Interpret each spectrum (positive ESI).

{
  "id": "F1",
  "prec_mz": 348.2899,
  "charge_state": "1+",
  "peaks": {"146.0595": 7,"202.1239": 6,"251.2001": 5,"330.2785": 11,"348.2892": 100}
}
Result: The ion is C22H38NO2+. (p = 0.99). Retention time: 10.5 min.
Assigned peaks: 146.0595 C9H8NO+; 251.2001 C16H27O2+ loss of C6H11N; 330.2785 C22H36NO+ loss of H2O; 348.2892 C22H38NO2+ (precursor)

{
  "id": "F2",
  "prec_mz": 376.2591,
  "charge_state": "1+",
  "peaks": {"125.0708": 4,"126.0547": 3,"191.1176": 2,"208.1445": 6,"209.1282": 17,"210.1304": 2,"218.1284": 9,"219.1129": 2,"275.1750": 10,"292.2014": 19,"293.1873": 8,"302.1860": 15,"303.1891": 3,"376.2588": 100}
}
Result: The ion is C21H34N3O3+. Class: Benzene and substituted derivatives. (p = 0.94). Retention time: 10.5 min.
Assigned peaks: 125.0708 C6H9N2O+; 126.0547 C6H8NO2+; 191.1176 C11H15N2O+; 208.1445 C11H18N3O+; 209.1282 C11H17N2O2+; 218.1284 C12H16N3O+; 219.1129 C12H15N2O2+; 275.1750 C16H23N2O2+; 292.2014 C16H26N3O2+ loss of C5H8O; 293.1873 C19H23N3+•; 302.1860 C17H24N3O2+ loss of C4H10O; 376.2588 C21H34N3O3+ (precursor)

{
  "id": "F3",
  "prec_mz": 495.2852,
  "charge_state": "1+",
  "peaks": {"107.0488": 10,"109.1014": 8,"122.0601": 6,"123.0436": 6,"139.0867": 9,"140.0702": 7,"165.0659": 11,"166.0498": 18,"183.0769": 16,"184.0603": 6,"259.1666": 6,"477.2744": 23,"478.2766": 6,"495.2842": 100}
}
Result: Ion C29H39N2O5+, likely [M+H]+ of C29H38N2O5; structure open. (p = 0.93). Retention time: 10.6 min.
Assigned peaks: 107.0488 C7H7O+; 109.1014 C8H13+; 122.0601 C7H8NO+; 123.0436 C7H7O2+; 139.0867 C7H11N2O+; 140.0702 C7H10NO2+; 165.0659 C8H9N2O2+; 166.0498 C8H8NO3+; 183.0769 C8H11N2O3+; 184.0603 C8H10NO4+; 477.2744 C29H37N2O4+ loss of H2O; 495.2842 C29H39N2O5+ (precursor)
Candidates for C29H38N2O5 [M+H]+, with the chance of each: Ikarugamycin epoxide, CCC1C(C)CC2C3CC4C=CC(O)=C5C(=O)NC(CCCNC(=O)C=CCC4C3C3OC3C12)C5=O (13%); Xanthobaccin C, CCC1CC2CC3C4CC=CC(=O)NCCCC5NC(=O)C(=C5O)C(=O)C=CC4CC(=O)C3C2C1C (13%); other (74%)

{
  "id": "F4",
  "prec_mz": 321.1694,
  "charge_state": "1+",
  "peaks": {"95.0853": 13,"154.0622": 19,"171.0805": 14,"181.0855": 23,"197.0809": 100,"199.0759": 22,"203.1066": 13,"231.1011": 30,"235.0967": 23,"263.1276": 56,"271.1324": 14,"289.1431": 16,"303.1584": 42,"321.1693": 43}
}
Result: Ion C18H25O5+, likely [M+H]+ of C18H24O5; structure open. (p = 0.82). Retention time: 10.8 min.
Assigned peaks: 95.0853 C7H11+; 154.0622 C8H10O3+•; 171.0805 C12H11O+; 181.0855 C10H13O3+; 197.0809 C10H13O4+; 203.1066 C13H15O2+; 231.1011 C14H15O3+ loss of C4H10O2; 235.0967 C13H15O4+ loss of C5H10O; 263.1276 C15H19O4+ loss of C3H6O; 271.1324 C17H19O3+ loss of CH6O2; 289.1431 C17H21O4+ loss of CH4O; 303.1584 C18H23O4+ loss of H2O; 321.1693 C18H25O5+ (precursor)
Candidates for C18H24O5 [M+H]+, with the chance of each: Pseudoalteromone A, COC1=C(OC)C(=O)C(CC=C(C)CCCC(C)=O)=C(C)C1=O (15%); COc1c(O)c(C)c2c(c1OC)OC(C)(CCCC(C)=O)C=C2 (in silico) (3%); other (82%)

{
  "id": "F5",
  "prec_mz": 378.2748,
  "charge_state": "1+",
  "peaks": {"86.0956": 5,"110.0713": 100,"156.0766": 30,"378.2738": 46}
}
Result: Ion C21H36N3O3+, likely [M+H]+ of C21H35N3O3; structure open. Class: Carboxylic acids and derivatives. (p = 0.98). Retention time: 11.0 min.
Assigned peaks: 86.0956 C5H12N+; 110.0713 C5H8N3+; 156.0766 C6H10N3O2+; 378.2738 C21H36N3O3+ (precursor)

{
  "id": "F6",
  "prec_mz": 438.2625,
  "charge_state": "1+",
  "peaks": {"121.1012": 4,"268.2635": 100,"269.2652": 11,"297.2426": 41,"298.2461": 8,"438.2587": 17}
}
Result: LPE 15:1, C20H40NO7P, [M+H]+; lysophosphatidylethanolamine by its class-specific fragments. Double-bond position and branching are not determined. Retention time: 11.2 min.
Assigned peaks: 121.1012 C9H13+; 268.2635 C17H34NO+; 297.2426 C18H33O3+; 438.2587 C20H41NO7P+ (precursor)

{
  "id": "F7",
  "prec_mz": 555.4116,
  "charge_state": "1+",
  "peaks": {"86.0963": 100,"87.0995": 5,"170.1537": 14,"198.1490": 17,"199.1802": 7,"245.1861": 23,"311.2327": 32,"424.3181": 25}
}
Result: Ion C29H55N4O6+, likely [M+H]+ of C29H54N4O6; structure open. Class: Carboxylic acids and derivatives. (p = 0.99). Retention time: 11.3 min.
Assigned peaks: 86.0963 C5H12N+; 170.1537 C10H20NO+; 198.1490 C11H20NO2+; 199.1802 C11H23N2O+; 245.1861 C12H25N2O3+; 311.2327 C17H31N2O3+

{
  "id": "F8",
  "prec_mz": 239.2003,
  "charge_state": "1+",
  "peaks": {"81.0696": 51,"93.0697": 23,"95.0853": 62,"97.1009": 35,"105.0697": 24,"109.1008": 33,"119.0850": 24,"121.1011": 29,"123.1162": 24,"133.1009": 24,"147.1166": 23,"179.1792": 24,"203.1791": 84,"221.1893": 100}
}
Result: Ion C15H27O2+, likely [M+H]+ of C15H26O2; structure open. Class: Prenol lipids. (p = 0.94). Retention time: 11.3 min.
Assigned peaks: 81.0696 C6H9+; 93.0697 C7H9+; 95.0853 C7H11+; 97.1009 C7H13+; 105.0697 C8H9+; 109.1008 C8H13+; 119.0850 C9H11+; 121.1011 C9H13+; 123.1162 C9H15+; 179.1792 C13H23+ loss of C2H4O2; 203.1791 C15H23+ loss of 2 H2O; 221.1893 C15H25O+ loss of H2O

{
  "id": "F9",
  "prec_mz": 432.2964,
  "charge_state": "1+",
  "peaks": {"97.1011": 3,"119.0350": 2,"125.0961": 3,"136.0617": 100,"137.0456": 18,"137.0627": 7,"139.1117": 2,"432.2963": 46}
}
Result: Ion C23H38N5O3+, likely [M+H]+ of C23H37N5O3; structure open. (p = 0.95). Retention time: 11.3 min.
Assigned peaks: 136.0617 C5H6N5+; 137.0456 C5H5N4O+; 432.2963 C23H38N5O3+ (precursor)
Candidates for C23H37N5O3 [M+H]+, with the chance of each: O=C(O)CCCCCCCCCCCCCCCCC(=O)Nc1ncnc2nc[nH]c12 (in silico) (13%); 9-(6-aminopurin-9-yl)-8-oxooctadecanoic acid, CCCCCCCCCC(C(=O)CCCCCCC(=O)O)n1cnc2c(N)ncnc21 (5%); 10-(6-aminopurin-9-yl)-8-oxooctadecanoic acid, CCCCCCCCC(CC(=O)CCCCCCC(=O)O)n1cnc2c(N)ncnc21 (3%); other (79%)

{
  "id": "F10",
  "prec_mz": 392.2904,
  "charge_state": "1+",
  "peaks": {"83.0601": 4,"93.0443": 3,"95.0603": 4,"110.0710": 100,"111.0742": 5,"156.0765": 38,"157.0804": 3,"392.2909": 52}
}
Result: Ion C22H38N3O3+, likely [M+H]+ of C22H37N3O3; structure open. Class: Carboxylic acids and derivatives. (p = 1.00). Retention time: 11.6 min.
Assigned peaks: 83.0601 C4H7N2+; 110.0710 C5H8N3+; 156.0765 C6H10N3O2+; 392.2909 C22H38N3O3+ (precursor)

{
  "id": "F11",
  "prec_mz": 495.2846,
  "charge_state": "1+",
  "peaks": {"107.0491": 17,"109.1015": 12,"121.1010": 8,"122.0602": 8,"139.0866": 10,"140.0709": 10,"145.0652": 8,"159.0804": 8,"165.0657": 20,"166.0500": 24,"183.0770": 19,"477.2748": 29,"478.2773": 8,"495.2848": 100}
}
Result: The ion is C29H39N2O5+. (p = 0.97). Retention time: 11.6 min.
Assigned peaks: 107.0491 C7H7O+; 109.1015 C8H13+; 121.1010 C9H13+; 122.0602 C7H8NO+; 139.0866 C7H11N2O+; 140.0709 C7H10NO2+; 145.0652 C10H9O+; 159.0804 C11H11O+; 165.0657 C8H9N2O2+; 166.0500 C8H8NO3+; 183.0770 C8H11N2O3+; 477.2748 C29H37N2O4+ loss of H2O; 495.2848 C29H39N2O5+ (precursor)

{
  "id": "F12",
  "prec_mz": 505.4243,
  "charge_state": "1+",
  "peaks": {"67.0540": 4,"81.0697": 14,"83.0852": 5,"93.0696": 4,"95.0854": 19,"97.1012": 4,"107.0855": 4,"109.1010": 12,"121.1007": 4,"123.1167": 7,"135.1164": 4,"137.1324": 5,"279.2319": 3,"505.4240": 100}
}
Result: The ion is C32H57O4+. (p = 0.99). Retention time: 11.8 min.
Assigned peaks: 67.0540 C5H7+; 81.0697 C6H9+; 83.0852 C6H11+; 93.0696 C7H9+; 95.0854 C7H11+; 97.1012 C7H13+; 107.0855 C8H11+; 109.1010 C8H13+; 121.1007 C9H13+; 123.1167 C9H15+; 135.1164 C10H15+; 137.1324 C10H17+; 279.2319 C18H31O2+; 505.4240 C32H57O4+ (precursor)

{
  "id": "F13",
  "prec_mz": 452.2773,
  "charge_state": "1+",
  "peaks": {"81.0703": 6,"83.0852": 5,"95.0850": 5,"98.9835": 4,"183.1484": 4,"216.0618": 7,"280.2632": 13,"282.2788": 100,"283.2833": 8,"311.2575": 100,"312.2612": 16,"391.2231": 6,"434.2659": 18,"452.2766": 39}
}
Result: Level 3: LPE 16:1 | C21H42NO7P | [M+H]+. Retention time: 11.8 min.
Assigned peaks: 81.0703 C6H9+; 83.0852 C6H11+; 95.0850 C7H11+; 98.9835 H4O4P+; 280.2632 C18H34NO+; 282.2788 C18H36NO+; 311.2575 C19H35O3+; 391.2231 C19H36O6P+ loss of C2H7NO; 434.2659 C21H41NO6P+ loss of H2O; 452.2766 C21H43NO7P+ (precursor)

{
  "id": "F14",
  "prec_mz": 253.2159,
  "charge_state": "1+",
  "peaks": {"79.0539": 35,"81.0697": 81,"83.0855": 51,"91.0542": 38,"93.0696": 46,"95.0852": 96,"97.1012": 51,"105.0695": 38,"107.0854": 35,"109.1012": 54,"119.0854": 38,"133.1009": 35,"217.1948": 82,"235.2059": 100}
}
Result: The ion is C16H29O2+. (p = 1.00). Retention time: 11.8 min.
Assigned peaks: 79.0539 C6H7+; 81.0697 C6H9+; 83.0855 C6H11+; 91.0542 C7H7+; 93.0696 C7H9+; 95.0852 C7H11+; 97.1012 C7H13+; 105.0695 C8H9+; 107.0854 C8H11+; 109.1012 C8H13+; 119.0854 C9H11+; 133.1009 C10H13+; 217.1948 C16H25+ loss of 2 H2O; 235.2059 C16H27O+ loss of H2O

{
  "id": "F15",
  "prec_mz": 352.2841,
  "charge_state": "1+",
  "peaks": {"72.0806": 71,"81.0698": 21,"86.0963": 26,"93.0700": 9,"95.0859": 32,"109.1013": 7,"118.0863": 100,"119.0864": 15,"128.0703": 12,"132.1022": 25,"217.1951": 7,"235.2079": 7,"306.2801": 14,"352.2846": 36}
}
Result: Level 3: related to FA 14:2 amide of valine, with +C2H4 (+28.0313 Da). That gives C21H37NO3 ([M+H]+). Suggests C2H4 more (chain two carbons longer, or two methyls). Treat the relationship as a lead only. Retention time: 11.9 min.
Assigned peaks: 72.0806 C4H10N+; 81.0698 C6H9+; 86.0963 C5H12N+; 93.0700 C7H9+; 95.0859 C7H11+; 109.1013 C8H13+; 118.0863 C5H12NO2+; 132.1022 C6H14NO2+; 217.1951 C16H25+; 306.2801 C20H36NO+ loss of CH2O2; 352.2846 C21H38NO3+ (precursor)

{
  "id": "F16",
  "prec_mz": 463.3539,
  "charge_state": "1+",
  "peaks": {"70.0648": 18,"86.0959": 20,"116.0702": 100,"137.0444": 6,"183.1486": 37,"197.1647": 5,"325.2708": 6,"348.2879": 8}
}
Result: Ion C27H47N2O4+, likely [M+H]+ of C27H46N2O4; structure open. Class: Carboxylic acids and derivatives. (p = 0.92). Retention time: 12.3 min.
Assigned peaks: 70.0648 C4H8N+; 86.0959 C5H12N+; 116.0702 C5H10NO2+; 183.1486 C10H19N2O+; 197.1647 C11H21N2O+; 348.2879 C22H38NO2+

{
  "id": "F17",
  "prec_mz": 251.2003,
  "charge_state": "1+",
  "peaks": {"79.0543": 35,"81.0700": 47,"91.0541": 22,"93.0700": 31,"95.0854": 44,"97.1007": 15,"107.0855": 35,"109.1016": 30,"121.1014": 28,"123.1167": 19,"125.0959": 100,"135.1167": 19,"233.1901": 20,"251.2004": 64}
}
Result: The ion is C16H27O2+. (p = 1.00). Retention time: 12.3 min.
Assigned peaks: 79.0543 C6H7+; 81.0700 C6H9+; 91.0541 C7H7+; 93.0700 C7H9+; 95.0854 C7H11+; 97.1007 C7H13+; 107.0855 C8H11+; 109.1016 C8H13+; 121.1014 C9H13+; 123.1167 C9H15+; 125.0959 C8H13O+; 135.1167 C10H15+; 233.1901 C16H25O+ loss of H2O; 251.2004 C16H27O2+ (precursor)

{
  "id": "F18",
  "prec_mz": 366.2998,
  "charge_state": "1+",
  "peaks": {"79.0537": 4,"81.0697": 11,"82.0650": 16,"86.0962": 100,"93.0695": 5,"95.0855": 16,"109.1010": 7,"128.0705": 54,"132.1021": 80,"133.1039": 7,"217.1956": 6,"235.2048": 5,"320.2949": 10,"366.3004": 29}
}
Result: Level 3: C22H39NO3 | [M+H]+ | FA 16:2 amide of leucine or isomer. (N-acyl amide). Retention time: 12.3 min.
Assigned peaks: 79.0537 C6H7+; 81.0697 C6H9+; 86.0962 C5H12N+; 93.0695 C7H9+; 95.0855 C7H11+; 109.1010 C8H13+; 132.1021 C6H14NO2+; 217.1956 C16H25+; 235.2048 C16H27O+; 320.2949 C21H38NO+ loss of CH2O2; 366.3004 C22H40NO3+ (precursor)

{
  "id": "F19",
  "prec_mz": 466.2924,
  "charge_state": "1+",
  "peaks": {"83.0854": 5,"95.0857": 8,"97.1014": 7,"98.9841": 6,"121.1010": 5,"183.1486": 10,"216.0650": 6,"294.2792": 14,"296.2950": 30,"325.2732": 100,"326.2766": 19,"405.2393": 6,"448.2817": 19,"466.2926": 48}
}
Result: LPE 17:1, C22H44NO7P, [M+H]+; lysophosphatidylethanolamine by its class-specific fragments. Double-bond position and branching are not determined. Retention time: 12.4 min.
Assigned peaks: 83.0854 C6H11+; 95.0857 C7H11+; 97.1014 C7H13+; 98.9841 H4O4P+; 121.1010 C9H13+; 294.2792 C19H36NO+; 296.2950 C19H38NO+; 325.2732 C20H37O3+; 405.2393 C20H38O6P+ loss of C2H7NO; 448.2817 C22H43NO6P+ loss of H2O; 466.2926 C22H45NO7P+ (precursor)

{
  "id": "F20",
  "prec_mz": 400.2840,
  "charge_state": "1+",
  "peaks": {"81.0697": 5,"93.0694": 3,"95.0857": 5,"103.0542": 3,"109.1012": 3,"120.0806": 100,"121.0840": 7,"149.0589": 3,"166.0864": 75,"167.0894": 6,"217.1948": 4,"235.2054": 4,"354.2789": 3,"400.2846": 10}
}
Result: Ion C25H38NO3+, likely [M+H]+ of C25H37NO3; structure open. Class: Carboxylic acids and derivatives. (p = 0.94). Retention time: 12.5 min.
Assigned peaks: 81.0697 C6H9+; 95.0857 C7H11+; 120.0806 C8H10N+; 166.0864 C9H12NO2+; 400.2846 C25H38NO3+ (precursor)

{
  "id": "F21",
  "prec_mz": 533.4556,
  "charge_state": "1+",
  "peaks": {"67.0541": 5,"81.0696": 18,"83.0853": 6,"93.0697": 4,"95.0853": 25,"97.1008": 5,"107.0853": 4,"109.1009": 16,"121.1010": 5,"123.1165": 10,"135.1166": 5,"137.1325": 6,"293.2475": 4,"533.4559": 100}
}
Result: Tentative composition C34H61O4+. (p = 0.58). Retention time: 12.6 min.
Assigned peaks: 67.0541 C5H7+; 81.0696 C6H9+; 83.0853 C6H11+; 93.0697 C7H9+; 95.0853 C7H11+; 97.1008 C7H13+; 107.0853 C8H11+; 109.1009 C8H13+; 121.1010 C9H13+; 123.1165 C9H15+; 135.1166 C10H15+; 137.1325 C10H17+; 293.2475 C19H33O2+; 533.4559 C34H61O4+ (precursor)

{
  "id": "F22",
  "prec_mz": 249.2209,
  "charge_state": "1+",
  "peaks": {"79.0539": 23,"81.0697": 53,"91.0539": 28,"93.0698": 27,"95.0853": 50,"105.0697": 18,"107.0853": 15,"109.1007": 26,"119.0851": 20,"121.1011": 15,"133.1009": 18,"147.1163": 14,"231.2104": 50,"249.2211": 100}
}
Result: The ion is C17H29O+. (p = 1.00). Retention time: 12.6 min.
Assigned peaks: 79.0539 C6H7+; 81.0697 C6H9+; 91.0539 C7H7+; 93.0698 C7H9+; 95.0853 C7H11+; 105.0697 C8H9+; 107.0853 C8H11+; 109.1007 C8H13+; 119.0851 C9H11+; 121.1011 C9H13+; 133.1009 C10H13+; 147.1163 C11H15+; 231.2104 C17H27+ loss of H2O; 249.2211 C17H29O+ (precursor)

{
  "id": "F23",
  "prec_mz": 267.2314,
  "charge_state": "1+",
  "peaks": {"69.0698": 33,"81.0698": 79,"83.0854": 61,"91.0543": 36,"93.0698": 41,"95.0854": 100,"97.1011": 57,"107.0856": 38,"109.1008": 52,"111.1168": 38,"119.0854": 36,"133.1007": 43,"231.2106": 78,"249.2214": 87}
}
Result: The ion is C17H31O2+. (p = 0.99). Retention time: 12.7 min.
Assigned peaks: 69.0698 C5H9+; 81.0698 C6H9+; 83.0854 C6H11+; 91.0543 C7H7+; 93.0698 C7H9+; 95.0854 C7H11+; 97.1011 C7H13+; 107.0856 C8H11+; 109.1008 C8H13+; 111.1168 C8H15+; 119.0854 C9H11+; 133.1007 C10H13+; 231.2106 C17H27+ loss of 2 H2O; 249.2214 C17H29O+ loss of H2O

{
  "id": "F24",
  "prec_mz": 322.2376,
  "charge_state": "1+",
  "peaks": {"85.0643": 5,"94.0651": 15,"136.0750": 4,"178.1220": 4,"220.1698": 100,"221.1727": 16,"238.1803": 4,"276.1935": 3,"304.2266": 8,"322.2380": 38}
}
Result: The ion is C19H32NO3+. (p = 0.98). Retention time: 12.7 min.
Assigned peaks: 85.0643 C5H9O+; 94.0651 C6H8N+; 178.1220 C11H16NO+; 220.1698 C14H22NO+; 304.2266 C19H30NO2+ loss of H2O; 322.2380 C19H32NO3+ (precursor)

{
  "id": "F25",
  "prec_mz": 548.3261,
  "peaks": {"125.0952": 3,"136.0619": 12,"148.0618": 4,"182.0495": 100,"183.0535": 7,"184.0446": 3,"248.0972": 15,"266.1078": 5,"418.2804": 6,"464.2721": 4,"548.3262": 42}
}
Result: Unknown. Retention time: 13.1 min.

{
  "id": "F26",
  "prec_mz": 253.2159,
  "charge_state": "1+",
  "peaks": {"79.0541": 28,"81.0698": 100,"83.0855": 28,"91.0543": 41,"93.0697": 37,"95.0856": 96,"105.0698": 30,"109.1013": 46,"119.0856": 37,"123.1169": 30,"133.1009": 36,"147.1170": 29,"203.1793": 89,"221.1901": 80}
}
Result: The ion is C16H29O2+. (p = 1.00). Retention time: 13.1 min.
Assigned peaks: 79.0541 C6H7+; 81.0698 C6H9+; 83.0855 C6H11+; 91.0543 C7H7+; 93.0697 C7H9+; 95.0856 C7H11+; 105.0698 C8H9+; 109.1013 C8H13+; 119.0856 C9H11+; 123.1169 C9H15+; 133.1009 C10H13+; 203.1793 C15H23+ loss of CH6O2; 221.1901 C15H25O+ loss of CH4O

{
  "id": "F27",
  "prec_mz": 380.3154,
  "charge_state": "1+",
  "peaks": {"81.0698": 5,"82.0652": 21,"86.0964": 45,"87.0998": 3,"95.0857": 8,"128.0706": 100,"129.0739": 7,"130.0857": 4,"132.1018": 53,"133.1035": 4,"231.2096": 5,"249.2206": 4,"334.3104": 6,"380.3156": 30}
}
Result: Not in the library, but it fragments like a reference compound (CCCCCCCCCCCCCCCCC(=O)NC(CC(C)C)C(=O)O) offset by -4.0313 = -H4. Ion C23H42NO3+, neutral C23H41NO3. The link is tentative. Retention time: 13.1 min.
Assigned peaks: 81.0698 C6H9+; 82.0652 C5H8N+; 86.0964 C5H12N+; 95.0857 C7H11+; 128.0706 C6H10NO2+; 132.1018 C6H14NO2+; 249.2206 C17H29O+; 380.3156 C23H42NO3+ (precursor)

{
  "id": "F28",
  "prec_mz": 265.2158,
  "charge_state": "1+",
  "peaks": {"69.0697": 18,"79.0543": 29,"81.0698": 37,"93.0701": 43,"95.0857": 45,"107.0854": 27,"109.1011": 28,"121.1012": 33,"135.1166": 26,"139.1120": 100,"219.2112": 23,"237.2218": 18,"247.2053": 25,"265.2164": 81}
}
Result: The ion is C17H29O2+. (p = 1.00). Retention time: 13.2 min.
Assigned peaks: 69.0697 C5H9+; 79.0543 C6H7+; 81.0698 C6H9+; 93.0701 C7H9+; 95.0857 C7H11+; 107.0854 C8H11+; 109.1011 C8H13+; 121.1012 C9H13+; 135.1166 C10H15+; 139.1120 C9H15O+; 219.2112 C16H27+ loss of CH2O2; 237.2218 C16H29O+ loss of CO; 247.2053 C17H27O+ loss of H2O; 265.2164 C17H29O2+ (precursor)

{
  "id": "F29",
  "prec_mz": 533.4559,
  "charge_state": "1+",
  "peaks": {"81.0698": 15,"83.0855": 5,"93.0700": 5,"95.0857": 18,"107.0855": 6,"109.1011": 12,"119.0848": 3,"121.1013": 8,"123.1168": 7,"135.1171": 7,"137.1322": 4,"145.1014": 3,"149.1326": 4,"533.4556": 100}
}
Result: Tentative composition C34H61O4+. (p = 0.58). Retention time: 13.2 min.
Assigned peaks: 81.0698 C6H9+; 83.0855 C6H11+; 93.0700 C7H9+; 95.0857 C7H11+; 107.0855 C8H11+; 109.1011 C8H13+; 119.0848 C9H11+; 121.1013 C9H13+; 123.1168 C9H15+; 135.1171 C10H15+; 137.1322 C10H17+; 145.1014 C11H13+; 149.1326 C11H17+; 533.4556 C34H61O4+ (precursor)

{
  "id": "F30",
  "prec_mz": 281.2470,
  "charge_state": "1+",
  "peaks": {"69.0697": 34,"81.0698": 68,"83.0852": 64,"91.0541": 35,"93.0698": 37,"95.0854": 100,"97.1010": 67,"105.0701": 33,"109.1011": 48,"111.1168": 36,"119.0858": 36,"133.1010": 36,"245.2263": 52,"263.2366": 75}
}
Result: The ion is C18H33O2+. Class: Fatty Acyls. (p = 1.00). Retention time: 13.3 min.
Assigned peaks: 69.0697 C5H9+; 81.0698 C6H9+; 83.0852 C6H11+; 91.0541 C7H7+; 93.0698 C7H9+; 95.0854 C7H11+; 97.1010 C7H13+; 105.0701 C8H9+; 109.1011 C8H13+; 111.1168 C8H15+; 119.0858 C9H11+; 133.1010 C10H13+; 245.2263 C18H29+ loss of 2 H2O; 263.2366 C18H31O+ loss of H2O

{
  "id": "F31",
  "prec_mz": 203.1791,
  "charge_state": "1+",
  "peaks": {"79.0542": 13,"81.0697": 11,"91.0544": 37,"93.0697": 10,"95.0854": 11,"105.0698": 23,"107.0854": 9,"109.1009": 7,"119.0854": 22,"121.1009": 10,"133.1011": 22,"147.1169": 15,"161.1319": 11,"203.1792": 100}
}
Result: The ion is C15H23+. (p = 1.00). Retention time: 13.3 min.
Assigned peaks: 79.0542 C6H7+; 81.0697 C6H9+; 91.0544 C7H7+; 93.0697 C7H9+; 95.0854 C7H11+; 105.0698 C8H9+ loss of C7H14; 107.0854 C8H11+ loss of C7H12; 109.1009 C8H13+ loss of C7H10; 119.0854 C9H11+ loss of C6H12; 121.1009 C9H13+ loss of C6H10; 133.1011 C10H13+ loss of C5H10; 147.1169 C11H15+ loss of C4H8; 161.1319 C12H17+ loss of C3H6; 203.1792 C15H23+ (precursor)

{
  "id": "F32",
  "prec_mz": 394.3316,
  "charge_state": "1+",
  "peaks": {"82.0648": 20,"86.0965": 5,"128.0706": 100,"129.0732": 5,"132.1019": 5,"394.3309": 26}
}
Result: Tentative composition C24H44NO3+. (p = 0.74). Retention time: 13.6 min.
Assigned peaks: 82.0648 C5H8N+; 86.0965 C5H12N+; 128.0706 C6H10NO2+; 132.1019 C6H14NO2+; 394.3309 C24H44NO3+ (precursor)

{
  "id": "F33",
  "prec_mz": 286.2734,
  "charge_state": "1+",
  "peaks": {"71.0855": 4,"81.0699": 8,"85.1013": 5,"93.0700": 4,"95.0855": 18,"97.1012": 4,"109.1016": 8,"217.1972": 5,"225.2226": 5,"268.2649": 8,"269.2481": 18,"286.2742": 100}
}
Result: The ion is C17H36NO2+. Class: Organonitrogen compounds. (p = 1.00). Retention time: 13.8 min.
Assigned peaks: 71.0855 C5H11+; 81.0699 C6H9+; 85.1013 C6H13+; 93.0700 C7H9+; 95.0855 C7H11+; 97.1012 C7H13+; 109.1016 C8H13+; 269.2481 C17H33O2+ loss of NH3; 286.2742 C17H36NO2+ (precursor)

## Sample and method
Species: Pseudoalteromonas
Mass spectrometer: impact II
Material: bacterial culture from coral isolate
Extract: fresh (wet) material
